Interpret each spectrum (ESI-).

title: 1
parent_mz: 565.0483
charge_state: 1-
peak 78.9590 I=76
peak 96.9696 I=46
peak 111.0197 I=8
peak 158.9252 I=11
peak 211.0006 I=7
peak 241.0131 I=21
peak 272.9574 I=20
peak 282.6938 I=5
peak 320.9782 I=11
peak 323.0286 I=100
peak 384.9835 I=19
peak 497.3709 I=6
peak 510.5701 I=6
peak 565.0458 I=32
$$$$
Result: [M-H]- of Uridine diphosphate glucose (C15H24N2O17P2); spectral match. O=P(O)(OC1OC(CO)C(O)C(O)C1O)OP(=O)(O)OCC1OC(n2ccc(=O)[nH]c2=O)C(O)C1O Stereochemistry is not determined. RT = 1.8 min Collision energy 30.
Peak assignments: 78.9590 O3P- | 96.9696 H2O4P- | 111.0197 C4H3N2O2- | 320.9782 C6H11O11P2- | 323.0286 C9H12N2O9P- | 384.9835 C9H11N2O11P2- | 565.0458 C15H23N2O17P2- precursor

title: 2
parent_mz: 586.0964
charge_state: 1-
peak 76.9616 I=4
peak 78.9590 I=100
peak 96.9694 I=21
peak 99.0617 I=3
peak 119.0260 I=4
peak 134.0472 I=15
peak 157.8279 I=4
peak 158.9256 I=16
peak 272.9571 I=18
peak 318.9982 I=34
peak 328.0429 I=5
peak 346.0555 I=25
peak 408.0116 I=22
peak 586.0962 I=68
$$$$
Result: Ion C17H26N5O14P2-, likely [M-H]- of C17H27N5O14P2; structure open. Likely class: Purine nucleotides. RT = 1.8 min Collision energy 30.
Peak assignments: 78.9590 O3P- | 96.9694 H2O4P- | 134.0472 C5H4N5- | 272.9571 C5H7O9P2- | 586.0962 C17H26N5O14P2- precursor
Possible structures for C17H27N5O14P2 [M-H]- (probability): CCOC1OC(COP(=O)(O)OP(=O)(O)OCC2OC(n3cnc4c(N)ncnc43)C(O)C2O)C(O)C1O: 0.09 | CC1OC(COP(=O)(O)OP(=O)(O)OCC2OC(n3cnc4c(N)ncnc43)C(O)C2O)C(O)C(O)C1O (in silico): 0.07 | Nc1ncnc2c1ncn2C1OC(COP(=O)(O)OP(=O)(O)OC2CC(CO)C(O)C(O)C2O)C(O)C1O: 0.04 | something else: 0.80

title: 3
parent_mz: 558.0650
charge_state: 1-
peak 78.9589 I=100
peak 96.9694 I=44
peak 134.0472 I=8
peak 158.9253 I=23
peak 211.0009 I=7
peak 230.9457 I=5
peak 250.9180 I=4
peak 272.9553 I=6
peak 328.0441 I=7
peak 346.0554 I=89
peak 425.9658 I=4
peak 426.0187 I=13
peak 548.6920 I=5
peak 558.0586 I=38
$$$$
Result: [M-H]- of Adenosine 5'-diphosphoribose (C15H23N5O14P2); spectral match. Nc1ncnc2c1ncn2C1OC(COP(=O)(O)OP(=O)(O)OCC2OC(O)C(O)C2O)C(O)C1O Alternative with the same formula: Nc1ncnc2c1ncn2C1OC(COP(=O)(O)OP(=O)(O)OCC(O)C(O)C(O)C=O)C(O)C1O. RT = 1.8 min Collision energy 30.
Peak assignments: 78.9589 O3P- | 96.9694 H2O4P- | 134.0472 C5H4N5- | 211.0009 C5H8O7P- | 558.0586 C15H22N5O14P2- precursor

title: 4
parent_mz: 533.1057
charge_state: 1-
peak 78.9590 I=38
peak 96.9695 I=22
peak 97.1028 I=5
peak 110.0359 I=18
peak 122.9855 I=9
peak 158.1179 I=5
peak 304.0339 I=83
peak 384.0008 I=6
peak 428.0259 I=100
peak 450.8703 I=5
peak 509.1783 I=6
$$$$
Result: C14H26N4O11P2, [M+HCOO]-: Citicoline or an isomer (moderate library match). C[N+](C)(C)CCOP(=O)([O-])OP(=O)(O)OCC1OC(n2ccc(N)nc2=O)C(O)C1O. Class: Nucleosides, nucleotides, and analogues > Pyrimidine nucleotides. RT = 1.8 min Collision energy 30.
Peak assignments: 78.9590 O3P- | 96.9695 H2O4P- | 110.0359 C4H4N3O- | 122.9855 C2H4O4P- | 304.0339 C9H11N3O7P- | 384.0008 C9H12N3O10P2- | 428.0259 C11H16N3O11P2-

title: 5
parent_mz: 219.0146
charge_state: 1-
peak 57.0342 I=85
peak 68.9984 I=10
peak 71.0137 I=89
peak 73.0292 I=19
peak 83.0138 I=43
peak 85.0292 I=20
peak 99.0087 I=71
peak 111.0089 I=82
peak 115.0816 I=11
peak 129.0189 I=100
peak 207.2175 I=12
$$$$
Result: Ion formula C7H7O8-; adduct and structure open. RT = 1.8 min Collision energy 30.
Peak assignments: 57.0342 C3H5O- | 68.9984 C3HO2- | 71.0137 C3H3O2- | 73.0292 C3H5O2- | 83.0138 C4H3O2- | 85.0292 C4H5O2- | 99.0087 C4H3O3- | 111.0089 C5H3O3- | 129.0189 C5H5O4- (C2H2O4 lost)

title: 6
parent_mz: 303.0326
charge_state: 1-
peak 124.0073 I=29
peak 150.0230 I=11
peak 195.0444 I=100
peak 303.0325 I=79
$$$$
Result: Ion C7H15N2O7S2-, likely [M-H]- of C7H16N2O7S2; structure open. RT = 1.8 min Collision energy 30.
Peak assignments: 124.0073 C2H6NO3S- | 150.0230 C4H8NO3S- | 195.0444 C5H11N2O4S- | 303.0325 C7H15N2O7S2- precursor
Possible structures for C7H16N2O7S2 [M-H]- (probability): CC(NCCS(=O)(=O)O)C(=O)NCCS(=O)(=O)O (in silico): 0.14 | CN(CCS(=O)(=O)O)CC(=O)NCCS(=O)(=O)O (in silico): 0.03 | something else: 0.83

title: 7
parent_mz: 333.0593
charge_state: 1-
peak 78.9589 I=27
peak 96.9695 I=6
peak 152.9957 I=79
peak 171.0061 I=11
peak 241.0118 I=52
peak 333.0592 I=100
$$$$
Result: Ion C9H18O11P-, likely [M-H]- of C9H19O11P; structure open. Likely class: Glycerophospholipids. RT = 1.8 min Collision energy 30.
Peak assignments: 78.9589 O3P- | 96.9695 H2O4P- | 152.9957 C3H6O5P- | 171.0061 C3H8O6P- | 241.0118 C6H10O8P- (C3H8O3 lost) | 333.0592 C9H18O11P- precursor
Possible structures for C9H19O11P [M-H]- (probability): Glycerylphosphoinositol, O=P(O)(OCC(O)CO)OC1C(O)C(O)C(O)C(O)C1O: 0.49 | O=P(O)(OCC(O)CO)OC1OC(CO)C(O)C(O)C1O: 0.07 | O=P(O)(OC(CO)CO)OC1C(O)C(O)C(O)C(O)C1O (in silico): 0.03 | something else: 0.41

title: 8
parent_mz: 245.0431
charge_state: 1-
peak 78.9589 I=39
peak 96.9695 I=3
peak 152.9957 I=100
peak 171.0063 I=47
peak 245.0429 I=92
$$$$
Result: Ion formula C6H14O8P-; adduct and structure open. RT = 1.8 min Collision energy 30.
Peak assignments: 78.9589 O3P- | 152.9957 C3H6O5P- (C3H8O3 lost) | 171.0063 C3H8O6P- (C3H6O2 lost) | 245.0429 C6H14O8P- precursor

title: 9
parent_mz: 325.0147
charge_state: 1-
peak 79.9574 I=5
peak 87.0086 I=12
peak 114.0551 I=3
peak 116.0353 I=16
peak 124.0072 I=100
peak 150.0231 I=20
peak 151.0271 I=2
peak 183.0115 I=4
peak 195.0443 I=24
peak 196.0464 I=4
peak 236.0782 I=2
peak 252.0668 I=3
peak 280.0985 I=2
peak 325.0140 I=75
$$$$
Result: Ion C7H14N2NaO7S2-, likely [M+Na-2H]- of C7H16N2O7S2; structure open. Likely class: Carboxylic acids and derivatives. This ion alone may not settle the call. RT = 1.8 min Collision energy 30.
Peak assignments: 87.0086 C3H3O3- | 116.0353 C4H6NO3- | 124.0072 C2H6NO3S- | 150.0231 C4H8NO3S- | 195.0443 C5H11N2O4S- | 325.0140 C7H14N2NaO7S2- precursor

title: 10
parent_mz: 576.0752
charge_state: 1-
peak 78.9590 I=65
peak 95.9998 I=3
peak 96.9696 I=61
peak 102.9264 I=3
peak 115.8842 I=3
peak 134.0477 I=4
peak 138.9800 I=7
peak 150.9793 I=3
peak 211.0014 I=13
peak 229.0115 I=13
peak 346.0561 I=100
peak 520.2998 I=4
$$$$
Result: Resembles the [M-H]- spectrum of Adenosine 5'-diphosphoribose (Nc1ncnc2c1ncn2C1OC(COP(=O)(O)OP(=O)(O)OCC(O)C(O)C(O)C=O)C(O)C1O, m/z 558.0644); the precursor differs by +H2O. Ion formula C15H24N5O15P2-. Likely change: water added: a hydrated form, or a less dehydrated ion of the same compound. Treat the relationship as a lead only. RT = 1.9 min Collision energy 30.
Peak assignments: 78.9590 O3P- | 96.9696 H2O4P- | 134.0477 C5H4N5- | 138.9800 C2H4O5P- | 150.9793 C3H4O5P- | 211.0014 C5H8O7P- | 229.0115 C5H10O8P- | 346.0561 C10H13N5O7P-

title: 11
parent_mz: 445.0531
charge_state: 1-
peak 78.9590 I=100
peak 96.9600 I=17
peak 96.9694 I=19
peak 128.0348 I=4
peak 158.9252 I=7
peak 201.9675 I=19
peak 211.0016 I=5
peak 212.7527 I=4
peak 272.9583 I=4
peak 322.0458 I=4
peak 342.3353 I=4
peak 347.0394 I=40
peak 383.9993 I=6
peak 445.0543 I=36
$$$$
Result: C11H20N4O11P2, [M-H]-: Cdp-ethanolamine or an isomer (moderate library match). NCCOP(=O)(O)OP(=O)(O)OCC1OC(n2ccc(N)nc2=O)C(O)C1O. RT = 1.9 min Collision energy 30.
Peak assignments: 78.9590 O3P- | 96.9694 H2O4P- | 201.9675 C2H6NO6P2- | 383.9993 C9H12N3O10P2- (C2H7NO lost) | 445.0543 C11H19N4O11P2- precursor

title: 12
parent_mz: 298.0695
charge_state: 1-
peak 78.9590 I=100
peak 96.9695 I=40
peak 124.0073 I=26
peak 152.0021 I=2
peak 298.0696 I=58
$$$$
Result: Ion C9H17NO8P-, likely [M-H]- of C9H18NO8P; structure open. RT = 1.9 min Collision energy 30.
Peak assignments: 78.9590 O3P- | 96.9695 H2O4P- | 298.0696 C9H17NO8P- precursor
Possible structures for C9H18NO8P [M-H]- (probability): O=C(O)C1CCCN1CC(O)C(O)COP(=O)(O)O: 0.33 | Phosphopantothenic acid, CC(C)(COP(=O)(O)O)C(O)C(=O)NCCC(=O)O: 0.20 | something else: 0.47

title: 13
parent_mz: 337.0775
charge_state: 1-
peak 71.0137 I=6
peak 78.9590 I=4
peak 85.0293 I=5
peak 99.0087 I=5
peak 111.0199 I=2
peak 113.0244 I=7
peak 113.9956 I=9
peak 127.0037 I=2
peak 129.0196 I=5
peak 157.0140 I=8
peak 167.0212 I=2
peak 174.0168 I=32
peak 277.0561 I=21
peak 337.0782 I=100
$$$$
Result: Level 3: C12H18O11 | [M-H]- | ascorbyl glucoside or isomer | O=C1OC(C(O)CO)C(O)=C1OC1OC(CO)C(O)C(O)C1O. Belongs to Lipids and lipid-like molecules > Fatty Acyls. RT = 1.9 min Collision energy 30.
Peak assignments: 71.0137 C3H3O2- | 85.0293 C4H5O2- | 99.0087 C4H3O3- | 113.0244 C5H5O3- | 113.9956 C4H2O4-• | 127.0037 C5H3O4- | 129.0196 C5H5O4- | 157.0140 C6H5O5- | 174.0168 C6H6O6-• | 277.0561 C10H13O9- (C2H4O2 lost) | 337.0782 C12H17O11- precursor

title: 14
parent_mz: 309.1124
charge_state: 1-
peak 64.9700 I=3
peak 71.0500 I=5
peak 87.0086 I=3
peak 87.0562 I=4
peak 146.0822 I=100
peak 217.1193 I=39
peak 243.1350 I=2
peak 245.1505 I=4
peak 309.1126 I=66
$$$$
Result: Ion C11H21N2O6S-, likely [M-H]- of C11H22N2O6S; structure open. Likely class: Carboxylic acids and derivatives. RT = 1.9 min Collision energy 30.
Peak assignments: 71.0500 C4H7O- | 87.0562 C3H7N2O- | 146.0822 C6H12NO3- | 217.1193 C9H17N2O4- (C2H4O2S lost) | 245.1505 C11H21N2O4- (O2S lost) | 309.1126 C11H21N2O6S- precursor
Possible structures for C11H22N2O6S [M-H]- (probability): CC(C)(CO)C(O)C(=O)NCCC(=O)NCCS(=O)O (in silico): 0.23 | something else: 0.77

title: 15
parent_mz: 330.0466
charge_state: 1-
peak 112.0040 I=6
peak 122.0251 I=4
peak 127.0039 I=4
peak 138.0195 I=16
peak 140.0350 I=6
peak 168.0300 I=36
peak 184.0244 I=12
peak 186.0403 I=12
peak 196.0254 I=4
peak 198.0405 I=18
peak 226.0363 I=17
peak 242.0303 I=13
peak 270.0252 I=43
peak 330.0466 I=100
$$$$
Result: Precursor ion composition C12H12NO10-; no structure assigned. RT = 1.9 min Collision energy 30.
Peak assignments: 112.0040 C4H2NO3- | 122.0251 C6H4NO2- | 127.0039 C5H3O4- | 138.0195 C6H4NO3- | 140.0350 C6H6NO3- | 168.0300 C7H6NO4- | 184.0244 C7H6NO5- | 186.0403 C7H8NO5- | 196.0254 C8H6NO5- | 198.0405 C8H8NO5- | 226.0363 C9H8NO6- | 242.0303 C9H8NO7- (C3H4O3 lost) | 270.0252 C10H8NO8- (C2H4O2 lost) | 330.0466 C12H12NO10- precursor

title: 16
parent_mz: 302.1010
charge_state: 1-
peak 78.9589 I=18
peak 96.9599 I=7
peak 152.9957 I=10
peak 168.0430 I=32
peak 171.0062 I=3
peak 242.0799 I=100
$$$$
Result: Ion formula C9H21NO8P-; adduct and structure open. Likely class: Organic phosphoric acids and derivatives. RT = 1.9 min Collision energy 30.
Peak assignments: 78.9589 O3P- | 152.9957 C3H6O5P- | 168.0430 C4H11NO4P- | 242.0799 C7H17NO6P- (C2H4O2 lost)
Possible structures (probability): Glycero-3-phosphocholine, C[N+](C)(C)CCOP(=O)([O-])OCC(O)CO as [M+HCOO]-: 0.28 | CN(C)CCOP(=O)(O)OCC(O)CO as [M+CH3COO]-: 0.09 | beta-glycerylphosphocholine, C[N+](C)(C)CCOP(=O)([O-])OC(CO)CO as [M+HCOO]-: 0.05 | something else: 0.58

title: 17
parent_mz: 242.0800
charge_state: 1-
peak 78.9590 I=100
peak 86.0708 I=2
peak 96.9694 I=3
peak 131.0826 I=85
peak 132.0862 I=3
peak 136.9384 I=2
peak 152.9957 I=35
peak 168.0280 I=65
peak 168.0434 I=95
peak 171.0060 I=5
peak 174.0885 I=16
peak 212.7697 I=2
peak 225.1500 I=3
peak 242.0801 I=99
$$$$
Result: Ion formula C7H17NO6P-; adduct and structure open. RT = 1.9 min Collision energy 30.
Peak assignments: 78.9590 O3P- | 152.9957 C3H6O5P- (C4H11NO lost) | 168.0434 C4H11NO4P- (C3H6O2 lost) | 171.0060 C3H8O6P- (C4H9N lost) | 242.0801 C7H17NO6P- precursor

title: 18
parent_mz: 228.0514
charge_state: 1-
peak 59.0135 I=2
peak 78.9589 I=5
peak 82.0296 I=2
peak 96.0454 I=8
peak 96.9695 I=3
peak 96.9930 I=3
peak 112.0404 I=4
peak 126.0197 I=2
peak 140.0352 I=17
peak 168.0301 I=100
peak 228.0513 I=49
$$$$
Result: Ion formula C9H10NO6-; adduct and structure open. RT = 1.9 min Collision energy 30.
Peak assignments: 96.0454 C5H6NO- | 112.0404 C5H6NO2- | 140.0352 C6H6NO3- (C3H4O3 lost) | 168.0301 C7H6NO4- (C2H4O2 lost) | 228.0513 C9H10NO6- precursor

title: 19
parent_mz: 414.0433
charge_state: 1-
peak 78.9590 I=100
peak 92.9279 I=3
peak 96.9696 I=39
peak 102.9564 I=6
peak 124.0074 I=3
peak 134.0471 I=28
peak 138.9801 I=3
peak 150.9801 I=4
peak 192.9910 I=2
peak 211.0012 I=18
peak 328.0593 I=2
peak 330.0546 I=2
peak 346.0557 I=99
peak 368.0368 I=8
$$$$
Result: Ion formula C11H14N5NaO9P-; adduct and structure open. This ion alone may not settle the call. RT = 1.9 min Collision energy 30.
Peak assignments: 78.9590 O3P- | 96.9696 H2O4P- | 102.9564 HNaO3P- | 346.0557 C10H13N5O7P- (CHNaO2 lost) | 368.0368 C10H12N5NaO7P- (CH2O2 lost)

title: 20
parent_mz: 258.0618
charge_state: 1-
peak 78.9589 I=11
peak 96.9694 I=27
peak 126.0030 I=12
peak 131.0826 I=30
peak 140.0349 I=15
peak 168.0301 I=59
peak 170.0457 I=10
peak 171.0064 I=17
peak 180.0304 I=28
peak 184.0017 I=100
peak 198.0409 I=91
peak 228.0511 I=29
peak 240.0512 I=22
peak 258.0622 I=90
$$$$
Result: Ion formula C10H12NO7-; adduct and structure open. RT = 1.9 min Collision energy 30.
Peak assignments: 140.0349 C6H6NO3- | 168.0301 C7H6NO4- (C3H6O3 lost) | 170.0457 C7H8NO4- (C3H4O3 lost) | 180.0304 C8H6NO4- (C2H6O3 lost) | 184.0017 C7H4O6-• | 198.0409 C8H8NO5- (C2H4O2 lost) | 228.0511 C9H10NO6- (CH2O lost) | 240.0512 C10H10NO6- (H2O lost) | 258.0622 C10H12NO7- precursor

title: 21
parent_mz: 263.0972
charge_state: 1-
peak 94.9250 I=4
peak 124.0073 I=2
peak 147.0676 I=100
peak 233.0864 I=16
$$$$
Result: Ion C12H15N4OS-, likely [M-H]- of C12H16N4OS; structure open. RT = 1.9 min Collision energy 30.
Peak assignments: 147.0676 C7H7N4- | 233.0864 C11H13N4S- (CH2O lost)

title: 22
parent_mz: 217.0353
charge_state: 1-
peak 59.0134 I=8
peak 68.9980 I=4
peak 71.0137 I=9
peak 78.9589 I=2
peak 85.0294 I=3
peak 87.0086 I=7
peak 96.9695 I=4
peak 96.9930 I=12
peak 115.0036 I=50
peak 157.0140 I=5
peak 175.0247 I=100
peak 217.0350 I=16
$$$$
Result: Ion C8H9O7-, likely [M-H]- of C8H10O7; structure open. Likely class: Dihydrofurans. RT = 1.9 min Collision energy 30.
Peak assignments: 59.0134 C2H3O2- | 71.0137 C3H3O2- | 87.0086 C3H3O3- | 96.9930 C4HO3- | 115.0036 C4H3O4- | 157.0140 C6H5O5- (C2H4O2 lost) | 175.0247 C6H7O6- (C2H2O lost) | 217.0350 C8H9O7- precursor
Possible structures for C8H10O7 [M-H]- (probability): CC(=O)OC1=C(O)C(C(O)CO)OC1=O: 0.25 | CC(=O)OC1=C(O)C(=O)OC1C(O)CO: 0.25 | CC(=O)OCC(O)C1OC(=O)C(O)=C1O: 0.06 | something else: 0.44

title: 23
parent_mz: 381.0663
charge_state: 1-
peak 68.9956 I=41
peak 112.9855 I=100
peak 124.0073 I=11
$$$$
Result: Ion formula C12H12F3N4O7-; adduct and structure open. This ion alone may not settle the call. RT = 2.0 min Collision energy 30.
Peak assignments: 68.9956 CF3- | 112.9855 C2F3O2-

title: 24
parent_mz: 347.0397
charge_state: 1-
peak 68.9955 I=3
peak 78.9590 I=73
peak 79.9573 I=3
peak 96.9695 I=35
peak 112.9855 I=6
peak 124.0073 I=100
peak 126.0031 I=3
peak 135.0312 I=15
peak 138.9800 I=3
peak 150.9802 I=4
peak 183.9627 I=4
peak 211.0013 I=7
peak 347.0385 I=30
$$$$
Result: Ion formula C10H12N4O8P-; adduct and structure open. Likely class: Purine nucleotides. RT = 2.0 min Collision energy 30.
Peak assignments: 78.9590 O3P- | 96.9695 H2O4P- | 135.0312 C5H3N4O- | 211.0013 C5H8O7P- | 347.0385 C10H12N4O8P- precursor

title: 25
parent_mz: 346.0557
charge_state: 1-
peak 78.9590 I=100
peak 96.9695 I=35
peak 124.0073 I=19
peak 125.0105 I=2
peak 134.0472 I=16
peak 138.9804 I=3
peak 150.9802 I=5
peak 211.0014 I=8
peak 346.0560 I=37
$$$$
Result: adenosine 5'-monophosphate, C10H14N5O7P, [M-H]-, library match (level 2). SMILES OP(=O)(O)OCC1OC(n2cnc3c(N)ncnc32)C(O)C1O Alternative with the same formula: 3'-AMP (Nc1ncnc2c1ncn2C1OC(CO)C(OP(=O)(O)O)C1O). Compound class: Nucleosides, nucleotides, and analogues > Purine nucleotides. RT = 2.0 min Collision energy 30.
Peak assignments: 78.9590 O3P- | 96.9695 H2O4P- | 134.0472 C5H4N5- | 138.9804 C2H4O5P- | 150.9802 C3H4O5P- | 211.0014 C5H8O7P- | 346.0560 C10H13N5O7P- precursor

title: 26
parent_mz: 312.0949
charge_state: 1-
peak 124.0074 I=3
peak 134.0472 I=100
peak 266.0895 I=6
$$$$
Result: Ion formula C11H14N5O6-; adduct and structure open. RT = 2.0 min Collision energy 30.
Peak assignments: 134.0472 C5H4N5- | 266.0895 C10H12N5O4- (CH2O2 lost)

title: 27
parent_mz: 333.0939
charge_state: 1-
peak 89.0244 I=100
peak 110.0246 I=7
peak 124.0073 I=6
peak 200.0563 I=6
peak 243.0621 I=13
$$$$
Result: Best ion formula, uncertain: C12H17N2O9-. RT = 2.1 min Collision energy 30.
Peak assignments: 89.0244 C3H5O3- | 110.0246 C5H4NO2- | 200.0563 C8H10NO5- | 243.0621 C9H11N2O6- (C3H6O3 lost)

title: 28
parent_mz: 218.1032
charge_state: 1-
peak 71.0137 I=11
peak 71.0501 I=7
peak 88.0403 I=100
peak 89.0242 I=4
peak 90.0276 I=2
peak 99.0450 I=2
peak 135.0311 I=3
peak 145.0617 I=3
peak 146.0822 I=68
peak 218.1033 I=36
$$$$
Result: [M-H]-, C9H17NO5, CC(C)(CO)C(O)C(=O)NCCC(=O)O, pantothenic acid [level 2]. (Organic oxygen compounds > Organooxygen compounds). RT = 2.1 min Collision energy 30.
Peak assignments: 71.0137 C3H3O2- | 71.0501 C4H7O- (*C(C)(C)CO) | 88.0403 C3H6NO2- | 99.0450 C5H7O2- | 146.0822 C6H12NO3- (*NC(=O)C(O)C(C)(C)CO) | 218.1033 C9H16NO5- precursor

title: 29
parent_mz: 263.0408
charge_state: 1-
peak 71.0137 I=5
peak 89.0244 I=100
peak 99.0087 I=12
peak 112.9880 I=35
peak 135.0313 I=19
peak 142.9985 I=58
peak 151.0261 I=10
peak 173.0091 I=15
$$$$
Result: Ion formula C9H11O9-; adduct and structure open. RT = 2.1 min Collision energy 30.
Peak assignments: 71.0137 C3H3O2- | 89.0244 C3H5O3- | 99.0087 C4H3O3- | 112.9880 C4HO4- | 142.9985 C5H3O5- | 173.0091 C6H5O6- (C3H6O3 lost)
Possible structures for C9H12O9 [M-H]- (probability): CC(O)C(=O)OC(O)(CO)C1OC(=O)C(O)=C1O: 0.07 | CC(O)C(=O)OC1(CO)OC(=O)C(CO)OC1=O: 0.07 | something else: 0.86

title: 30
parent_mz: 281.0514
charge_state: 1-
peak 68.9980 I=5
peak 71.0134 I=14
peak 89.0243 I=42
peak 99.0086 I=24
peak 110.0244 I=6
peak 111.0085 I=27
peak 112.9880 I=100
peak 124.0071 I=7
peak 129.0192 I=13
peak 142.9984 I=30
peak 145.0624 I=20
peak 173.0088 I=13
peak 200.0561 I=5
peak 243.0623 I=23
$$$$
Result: Best ion formula, uncertain: C9H13O10-. RT = 2.2 min Collision energy 30.
Peak assignments: 68.9980 C3HO2- | 71.0134 C3H3O2- | 89.0243 C3H5O3- | 99.0086 C4H3O3- | 111.0085 C5H3O3- | 112.9880 C4HO4- | 129.0192 C5H5O4- | 142.9984 C5H3O5- | 173.0088 C6H5O6-
Possible structures for C9H14O10 [M-H]- (probability): 2,3,5-trihydroxy-4-(2-hydroxypropanoyloxy)hexanedioic acid, CC(O)C(=O)OC(C(O)C(=O)O)C(O)C(O)C(=O)O: 0.06 | O=C(O)CC(O)(CC(=O)OC(O)C(O)CO)C(=O)O: 0.04 | O=C(O)C(C(=O)O)C1(O)OC(CO)C(O)C(O)C1O (in silico): 0.03 | something else: 0.87

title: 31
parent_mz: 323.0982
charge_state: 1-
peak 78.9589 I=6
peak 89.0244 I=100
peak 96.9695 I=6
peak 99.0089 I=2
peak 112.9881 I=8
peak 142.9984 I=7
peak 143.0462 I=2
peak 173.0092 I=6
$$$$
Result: Ion formula C12H19O10-; adduct and structure open. RT = 2.2 min Collision energy 30.
Peak assignments: 89.0244 C3H5O3- | 112.9881 C4HO4- | 142.9984 C5H3O5- | 173.0092 C6H5O6-

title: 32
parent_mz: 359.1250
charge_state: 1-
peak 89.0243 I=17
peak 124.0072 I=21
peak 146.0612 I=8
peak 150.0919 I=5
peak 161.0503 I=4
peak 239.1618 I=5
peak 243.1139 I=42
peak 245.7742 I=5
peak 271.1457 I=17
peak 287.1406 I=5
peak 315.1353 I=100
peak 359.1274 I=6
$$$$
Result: C18H19N2O6- fits the precursor and fragments; [M-H]- of C18H20N2O6. Structure not assigned. RT = 2.2 min Collision energy 30.
Peak assignments: 89.0243 C3H5O3- | 146.0612 C9H8NO- | 150.0919 C9H12NO- | 243.1139 C14H15N2O2- | 271.1457 C16H19N2O2- (C2O4 lost) | 287.1406 C16H19N2O3- (C2O3 lost) | 315.1353 C17H19N2O4- (CO2 lost) | 359.1274 C18H19N2O6- precursor

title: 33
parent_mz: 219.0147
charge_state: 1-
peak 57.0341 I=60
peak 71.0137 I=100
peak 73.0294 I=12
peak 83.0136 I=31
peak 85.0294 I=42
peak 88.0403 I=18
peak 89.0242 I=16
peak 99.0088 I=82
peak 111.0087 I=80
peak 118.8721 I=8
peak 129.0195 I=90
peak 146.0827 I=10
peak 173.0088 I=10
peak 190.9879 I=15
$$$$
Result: Ion formula C7H7O8-; adduct and structure open. RT = 2.7 min Collision energy 30.
Peak assignments: 57.0341 C3H5O- | 71.0137 C3H3O2- | 73.0294 C3H5O2- | 83.0136 C4H3O2- | 85.0294 C4H5O2- | 89.0242 C3H5O3- | 99.0088 C4H3O3- | 111.0087 C5H3O3- | 129.0195 C5H5O4- (C2H2O4 lost) | 173.0088 C6H5O6- (CH2O2 lost)

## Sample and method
Acquired on: Thermo Q Exactive Orbitrap
Run details: method: negative mode; run type: pooled QC; chromatography: Reversed phase; Imtakt Cadenza CD-C18 (150 x 2.1mm, 3um); treatment: High Fat Diet; genotype: CHCHD10 S55L Het; sample source: Heart
Dataset: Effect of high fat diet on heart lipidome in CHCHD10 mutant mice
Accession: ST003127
